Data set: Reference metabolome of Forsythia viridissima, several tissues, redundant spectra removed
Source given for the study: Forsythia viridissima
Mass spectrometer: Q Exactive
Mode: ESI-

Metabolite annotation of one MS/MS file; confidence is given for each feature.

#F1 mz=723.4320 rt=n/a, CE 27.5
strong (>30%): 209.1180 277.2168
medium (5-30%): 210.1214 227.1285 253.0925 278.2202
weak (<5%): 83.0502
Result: Unknown.

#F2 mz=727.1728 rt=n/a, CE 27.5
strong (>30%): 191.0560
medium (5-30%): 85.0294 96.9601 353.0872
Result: No annotation.

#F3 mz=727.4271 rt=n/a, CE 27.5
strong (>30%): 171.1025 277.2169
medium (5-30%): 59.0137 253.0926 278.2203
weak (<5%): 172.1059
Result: No annotation.

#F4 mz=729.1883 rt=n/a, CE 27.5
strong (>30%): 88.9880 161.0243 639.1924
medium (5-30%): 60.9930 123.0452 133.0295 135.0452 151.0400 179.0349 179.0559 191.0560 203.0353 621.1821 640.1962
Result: Composition C31H37O20-; not identified further. Confidence 0.94.
Assigned peaks: m/z 60.9930 CHO3- | m/z 88.9880 C2HO4- | m/z 123.0452 C7H7O2- | m/z 133.0295 C8H5O2- | m/z 135.0452 C8H7O2- | m/z 151.0400 C8H7O3- | m/z 161.0243 C9H5O3- | m/z 179.0349 C9H7O4- | m/z 179.0559 C6H11O6- | m/z 191.0560 C7H11O6- | m/z 203.0353 C11H7O4- | m/z 621.1821 C29H33O15- loss of C2H4O5 | m/z 639.1924 C29H35O16- loss of C2H2O4

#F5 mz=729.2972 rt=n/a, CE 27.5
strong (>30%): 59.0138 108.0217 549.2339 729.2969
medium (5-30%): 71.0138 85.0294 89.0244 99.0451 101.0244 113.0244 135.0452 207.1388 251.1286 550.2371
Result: Likely formula C34H50O17 ([M-H]-, ion C34H49O17-). Confidence 0.96.
Assigned peaks: m/z 59.0138 C2H3O2- | m/z 71.0138 C3H3O2- | m/z 85.0294 C4H5O2- | m/z 89.0244 C3H5O3- | m/z 99.0451 C5H7O2- | m/z 101.0244 C4H5O3- | m/z 108.0217 C6H4O2-• | m/z 113.0244 C5H5O3- | m/z 135.0452 C8H7O2- | m/z 207.1388 C13H19O2- | m/z 251.1286 C14H19O4- | m/z 549.2339 C28H37O11- loss of C6H12O6 | m/z 729.2969 precursor

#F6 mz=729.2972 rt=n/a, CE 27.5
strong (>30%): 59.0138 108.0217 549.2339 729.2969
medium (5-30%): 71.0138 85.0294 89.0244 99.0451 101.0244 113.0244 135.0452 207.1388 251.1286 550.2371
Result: Likely formula C34H50O17 ([M-H]-, ion C34H49O17-). Confidence 0.96.
Assigned peaks: m/z 59.0138 C2H3O2- | m/z 71.0138 C3H3O2- | m/z 85.0294 C4H5O2- | m/z 89.0244 C3H5O3- | m/z 99.0451 C5H7O2- | m/z 101.0244 C4H5O3- | m/z 108.0217 C6H4O2-• | m/z 113.0244 C5H5O3- | m/z 135.0452 C8H7O2- | m/z 207.1388 C13H19O2- | m/z 251.1286 C14H19O4- | m/z 549.2339 C28H37O11- loss of C6H12O6 | m/z 729.2969 precursor

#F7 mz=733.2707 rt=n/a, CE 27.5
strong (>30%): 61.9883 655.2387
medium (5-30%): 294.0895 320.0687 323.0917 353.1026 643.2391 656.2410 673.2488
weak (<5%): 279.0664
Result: Unassigned.

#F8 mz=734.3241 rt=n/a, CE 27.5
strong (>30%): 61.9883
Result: Unassigned.

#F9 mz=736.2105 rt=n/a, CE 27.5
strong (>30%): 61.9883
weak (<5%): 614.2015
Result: Unassigned.

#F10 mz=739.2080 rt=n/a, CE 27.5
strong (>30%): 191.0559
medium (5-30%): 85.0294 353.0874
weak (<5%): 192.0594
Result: Unassigned.

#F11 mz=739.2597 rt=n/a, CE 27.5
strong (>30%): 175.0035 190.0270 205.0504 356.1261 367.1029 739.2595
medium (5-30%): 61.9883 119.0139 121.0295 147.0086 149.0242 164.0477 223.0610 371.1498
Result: Not annotated.

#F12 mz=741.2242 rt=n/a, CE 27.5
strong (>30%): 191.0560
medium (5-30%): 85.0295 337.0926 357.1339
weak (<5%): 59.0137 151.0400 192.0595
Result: Composition C33H41O19-; not identified further. Confidence 0.95.
Assigned peaks: m/z 59.0137 C2H3O2- | m/z 85.0295 C4H5O2- | m/z 151.0400 C8H7O3- | m/z 191.0560 C7H11O6- | m/z 337.0926 C16H17O8-

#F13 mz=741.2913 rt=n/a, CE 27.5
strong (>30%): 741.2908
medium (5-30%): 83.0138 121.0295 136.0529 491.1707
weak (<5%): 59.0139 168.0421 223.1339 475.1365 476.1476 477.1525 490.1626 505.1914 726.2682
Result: Composition C42H45O12-; not identified further. Likely class: Furanoid lignans. Confidence 0.98.
Assigned peaks: m/z 59.0139 C2H3O2- | m/z 83.0138 C4H3O2- | m/z 121.0295 C7H5O2- | m/z 136.0529 C8H8O2-• | m/z 223.1339 C13H19O3- | m/z 476.1476 C27H24O8-• | m/z 491.1707 C28H27O8- | m/z 726.2682 C41H42O12-• | m/z 741.2908 precursor

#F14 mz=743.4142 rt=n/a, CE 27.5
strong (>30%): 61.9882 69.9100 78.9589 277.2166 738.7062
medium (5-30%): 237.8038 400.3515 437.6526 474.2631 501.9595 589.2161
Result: Not annotated.

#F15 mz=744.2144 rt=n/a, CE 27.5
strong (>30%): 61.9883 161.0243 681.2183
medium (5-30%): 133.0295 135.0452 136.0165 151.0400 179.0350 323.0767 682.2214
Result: No confident match or formula.

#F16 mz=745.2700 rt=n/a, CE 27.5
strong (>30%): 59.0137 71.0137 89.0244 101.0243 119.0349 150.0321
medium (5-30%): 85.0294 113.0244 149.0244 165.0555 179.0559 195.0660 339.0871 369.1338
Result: Likely formula C37H46O16 ([M-H]-, ion C37H45O16-). Confidence 0.98.
Assigned peaks: m/z 59.0137 C2H3O2- | m/z 71.0137 C3H3O2- | m/z 85.0294 C4H5O2- | m/z 89.0244 C3H5O3- | m/z 101.0243 C4H5O3- | m/z 113.0244 C5H5O3- | m/z 119.0349 C4H7O4- | m/z 149.0244 C8H5O3- | m/z 150.0321 C8H6O3-• | m/z 165.0555 C9H9O3- | m/z 179.0559 C6H11O6- | m/z 195.0660 C10H11O4- | m/z 339.0871 C19H15O6-

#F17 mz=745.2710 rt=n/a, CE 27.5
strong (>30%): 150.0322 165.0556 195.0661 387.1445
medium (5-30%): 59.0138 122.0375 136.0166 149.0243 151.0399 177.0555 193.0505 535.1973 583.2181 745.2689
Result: Likely formula C37H46O16 ([M-H]-, ion C37H45O16-). Likely class: Lignan glycosides. Confidence 0.98.
Assigned peaks: m/z 59.0138 C2H3O2- | m/z 122.0375 C7H6O2-• | m/z 136.0166 C7H4O3-• | m/z 149.0243 C8H5O3- | m/z 150.0322 C8H6O3-• | m/z 151.0399 C8H7O3- | m/z 165.0556 C9H9O3- | m/z 177.0555 C10H9O3- | m/z 193.0505 C10H9O4- | m/z 195.0661 C10H11O4- | m/z 535.1973 C30H31O9- | m/z 583.2181 C31H35O11- loss of C6H10O5 | m/z 745.2689 precursor

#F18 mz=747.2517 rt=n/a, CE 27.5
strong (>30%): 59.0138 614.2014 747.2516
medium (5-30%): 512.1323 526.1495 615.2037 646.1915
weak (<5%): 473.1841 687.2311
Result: No confident match or formula.

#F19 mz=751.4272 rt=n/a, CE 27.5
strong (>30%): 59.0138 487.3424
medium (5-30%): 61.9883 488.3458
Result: Composition C40H63O13-; not identified further. Likely class: Prenol lipids. Confidence 1.00.
Assigned peaks: m/z 59.0138 C2H3O2- | m/z 487.3424 C30H47O5-

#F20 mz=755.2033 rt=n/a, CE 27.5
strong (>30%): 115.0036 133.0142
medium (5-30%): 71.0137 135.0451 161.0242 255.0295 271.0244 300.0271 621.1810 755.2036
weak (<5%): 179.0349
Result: Likely formula C33H40O20 ([M-H]-, ion C33H39O20-). Confidence 0.95.
Assigned peaks: m/z 71.0137 C3H3O2- | m/z 115.0036 C4H3O4- | m/z 133.0142 C4H5O5- | m/z 135.0451 C8H7O2- | m/z 161.0242 C9H5O3- | m/z 179.0349 C9H7O4- | m/z 755.2036 precursor
